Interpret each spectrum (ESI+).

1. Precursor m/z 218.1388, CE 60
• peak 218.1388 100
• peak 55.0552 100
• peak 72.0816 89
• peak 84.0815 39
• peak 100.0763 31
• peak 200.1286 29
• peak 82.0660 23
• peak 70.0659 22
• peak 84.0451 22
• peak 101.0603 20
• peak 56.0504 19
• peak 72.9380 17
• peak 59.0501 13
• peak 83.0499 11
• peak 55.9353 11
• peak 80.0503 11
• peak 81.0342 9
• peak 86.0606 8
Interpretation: Ion formula C10H20NO4+; adduct and structure open. (p = 0.99). It comes off at 2.1 min.
Peaks:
  55.0552: C4H7+
  56.0504: C3H6N+
  59.0501: C3H7O+
  70.0659: C4H8N+
  72.0816: C4H10N+
  80.0503: C5H6N+
  81.0342: C5H5O+
  82.0660: C5H8N+
  83.0499: C5H7O+
  84.0451: C4H6NO+
  84.0815: C5H10N+
  86.0606: C4H8NO+
  100.0763: C5H10NO+
  101.0603: C5H9O2+
  200.1286: C10H18NO3+ loss of H2O
  218.1388: C10H20NO4+ precursor

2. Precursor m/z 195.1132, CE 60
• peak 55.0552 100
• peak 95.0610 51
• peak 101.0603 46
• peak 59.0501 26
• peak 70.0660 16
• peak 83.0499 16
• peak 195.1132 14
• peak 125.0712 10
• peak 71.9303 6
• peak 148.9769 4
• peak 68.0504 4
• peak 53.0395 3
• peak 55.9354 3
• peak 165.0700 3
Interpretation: Ion formula C10H15N2O2+; adduct and structure open. (p = 0.94). It comes off at 2.2 min.
Peaks:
  55.0552: C4H7+
  59.0501: C3H7O+
  70.0660: C4H8N+
  83.0499: C5H7O+
  95.0610: C5H7N2+
  101.0603: C5H9O2+ loss of C5H6N2
  125.0712: C6H9N2O+ loss of C4H6O
  195.1132: C10H15N2O2+ precursor

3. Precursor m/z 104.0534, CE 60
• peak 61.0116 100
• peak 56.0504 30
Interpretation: Ion formula C4H10NS+; adduct and structure open. May be an in-source fragment. (p = 1.00). It comes off at 2.2 min.
Peaks:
  56.0504: C3H6N+ loss of CH4S
  61.0116: C2H5S+ loss of C2H5N

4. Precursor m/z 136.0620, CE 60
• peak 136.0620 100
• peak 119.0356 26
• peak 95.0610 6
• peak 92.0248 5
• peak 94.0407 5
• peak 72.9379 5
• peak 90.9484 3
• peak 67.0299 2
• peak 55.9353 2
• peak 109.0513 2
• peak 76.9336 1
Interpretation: Ion formula C5H6N5+; adduct and structure open. (p = 1.00). It comes off at 2.3 min.
Peaks:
  67.0299: C3H3N2+ loss of C2H3N3
  92.0248: C4H2N3+ loss of CH4N2
  94.0407: C4H4N3+ loss of CH2N2
  109.0513: C4H5N4+ loss of HCN
  119.0356: C5H3N4+ loss of NH3
  136.0620: C5H6N5+ precursor

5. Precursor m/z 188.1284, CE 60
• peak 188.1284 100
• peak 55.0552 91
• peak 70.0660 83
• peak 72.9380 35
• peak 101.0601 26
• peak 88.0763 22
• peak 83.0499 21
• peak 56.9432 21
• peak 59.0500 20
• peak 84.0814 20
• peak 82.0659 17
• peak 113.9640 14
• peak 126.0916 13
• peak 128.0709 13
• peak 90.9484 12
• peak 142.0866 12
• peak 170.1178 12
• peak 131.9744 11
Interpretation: Ion formula C9H18NO3+; adduct and structure open. (p = 0.96). It comes off at 2.3 min.
Peaks:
  55.0552: C4H7+
  59.0500: C3H7O+
  70.0660: C4H8N+
  82.0659: C5H8N+
  83.0499: C5H7O+
  84.0814: C5H10N+
  88.0763: C4H10NO+
  101.0601: C5H9O2+ loss of C4H9NO
  126.0916: C7H12NO+ loss of C2H6O2
  128.0709: C6H10NO2+ loss of C3H8O
  142.0866: C7H12NO2+ loss of C2H6O
  170.1178: C9H16NO2+ loss of H2O
  188.1284: C9H18NO3+ precursor

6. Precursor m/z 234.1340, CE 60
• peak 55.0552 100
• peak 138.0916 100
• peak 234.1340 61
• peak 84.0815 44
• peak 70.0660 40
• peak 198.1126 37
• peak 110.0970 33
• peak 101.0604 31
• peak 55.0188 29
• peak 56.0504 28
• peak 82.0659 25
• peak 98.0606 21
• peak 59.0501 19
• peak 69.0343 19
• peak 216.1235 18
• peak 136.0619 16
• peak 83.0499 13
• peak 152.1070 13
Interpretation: C10H20NO5+; most likely C10H19NO5 as [M+H]+. No structure assigned. (p = 0.92). It comes off at 2.5 min.
Peaks:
  55.0188: C3H3O+
  55.0552: C4H7+
  56.0504: C3H6N+
  59.0501: C3H7O+
  69.0343: C4H5O+
  70.0660: C4H8N+
  82.0659: C5H8N+
  83.0499: C5H7O+
  84.0815: C5H10N+
  98.0606: C5H8NO+
  101.0604: C5H9O2+
  110.0970: C7H12N+
  136.0619: C4H10NO4+ loss of C6H10O
  138.0916: C8H12NO+ loss of C2H8O4
  152.1070: C9H14NO+ loss of CH6O4
  216.1235: C10H18NO4+ loss of H2O
  234.1340: C10H20NO5+ precursor

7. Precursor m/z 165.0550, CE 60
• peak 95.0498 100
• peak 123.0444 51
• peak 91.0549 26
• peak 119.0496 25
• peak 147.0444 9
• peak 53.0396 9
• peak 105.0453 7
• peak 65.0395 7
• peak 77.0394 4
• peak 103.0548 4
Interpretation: Ion formula C9H9O3+; adduct and structure open. (p = 1.00). It comes off at 2.5 min.
Peaks:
  53.0396: C4H5+
  65.0395: C5H5+
  77.0394: C6H5+ loss of C3H4O3
  91.0549: C7H7+ loss of C2H2O3
  95.0498: C6H7O+ loss of C3H2O2
  119.0496: C8H7O+ loss of CH2O2
  123.0444: C7H7O2+ loss of C2H2O
  147.0444: C9H7O2+ loss of H2O

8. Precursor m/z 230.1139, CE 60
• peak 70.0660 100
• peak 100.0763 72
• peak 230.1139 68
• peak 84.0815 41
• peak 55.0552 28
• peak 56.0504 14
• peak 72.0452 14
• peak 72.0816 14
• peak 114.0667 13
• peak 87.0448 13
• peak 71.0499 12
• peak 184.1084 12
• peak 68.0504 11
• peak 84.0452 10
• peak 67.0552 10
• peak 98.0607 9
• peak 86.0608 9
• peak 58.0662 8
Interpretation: Ion formula C9H16N3O4+; adduct and structure open. (p = 0.93). It comes off at 2.6 min.
Peaks:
  55.0552: C4H7+
  56.0504: C3H6N+
  58.0662: C3H8N+
  67.0552: C5H7+
  68.0504: C4H6N+
  70.0660: C4H8N+
  71.0499: C4H7O+
  72.0452: C3H6NO+
  72.0816: C4H10N+
  84.0452: C4H6NO+
  84.0815: C5H10N+
  86.0608: C4H8NO+
  87.0448: C4H7O2+
  98.0607: C5H8NO+
  100.0763: C5H10NO+
  114.0667: C4H8N3O+
  184.1084: C8H14N3O2+ loss of CH2O2
  230.1139: C9H16N3O4+ precursor

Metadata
Species: Rattus norvegicus
Acquired on: Thermo Q Exactive Orbitrap
Health: healthy control
Material: feces
Treatment: normal saline (control)
Sample metadata: sample source: normal saline; concentration: 0.90%; duration: 2 weeks
Project: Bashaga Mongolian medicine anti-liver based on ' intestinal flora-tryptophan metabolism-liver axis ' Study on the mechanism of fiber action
